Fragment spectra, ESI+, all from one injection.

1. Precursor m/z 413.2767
{107.0857, 5} C8H11+
{109.1007, 4} C8H13+
{121.1006, 4} C9H13+
{147.1165, 5} C11H15+
{149.0957, 3} C10H13O+
{157.1008, 6} C12H13+
{159.1173, 5} C12H15+
{253.1945, 11} C19H25+
{271.2050, 14} C19H27O+
{413.2756, 100} precursor
Call: Ion C23H38N2NaO3+, likely [M+Na]+ of C23H38N2O3; structure open. Class: Carboxylic acids and derivatives. This ion alone may not settle the call. (p = 0.90). Elutes at 370 s.

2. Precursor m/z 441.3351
{81.0700, 50} C6H9+
{95.0854, 100} C7H11+
{107.0853, 52} C8H11+
{109.1010, 72} C8H13+
{119.0852, 57} C9H11+
{121.1010, 59} C9H13+
{133.1008, 67} C10H13+
{145.1007, 51} C11H13+
{151.0750, 54}
{441.3332, 84} precursor
Call: Level 3: related to the [M+H]+ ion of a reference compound, CC(=CCCC(C)C1CCC2(C)C3=CCC4C(C)(C)C(=O)CCC4(C)C3CCC12C)C(=O)O, with -CH2 (-14.0157 Da). Formula C29H44O3, [M+H]+. Suggests one CH2 fewer (demethylated form or lower homolog). The formula is firmer than the structure. Elutes at 370 s.

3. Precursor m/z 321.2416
{55.0183, 12} C3H3O+
{55.0547, 19} C4H7+
{69.0703, 26} C5H9+
{71.0858, 23} C5H11+
{81.0700, 21} C6H9+
{95.0854, 27} C7H11+
{125.0960, 27} C8H13O+
{207.1385, 23} C13H19O2+
{303.2321, 30} C20H31O2+ loss of H2O
{321.2406, 100} precursor
Call: Ion formula C20H33O3+; adduct and structure open. (p = 1.00). Elutes at 375 s.
Possible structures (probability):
  7-[2-(3-oxooct-1-enyl)cyclopentyl]hept-5-enoic acid, CCCCCC(=O)C=CC1CCCC1CC=CCCCC(=O)O as [M+H]+: 7%
  11-Deoxy-PGE1, CCCCCC(O)C=CC1CCC(=O)C1CCCCCCC(=O)O as [M+H-H2O]+: 6%
  something else: 87%

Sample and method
Species: Mus musculus
Instrument: Q Exactive
Latitude and longitude as deposited: 42.06 N, 87.67 W
Method: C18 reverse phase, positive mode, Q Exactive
Extract: methanol-water (1:1)
Time: pre sleep deprivation
Material: stool
Sleep: sleep deprivation
Treatment: MV
Strain: C57BL/6N
Study: ONR Primary - Stool
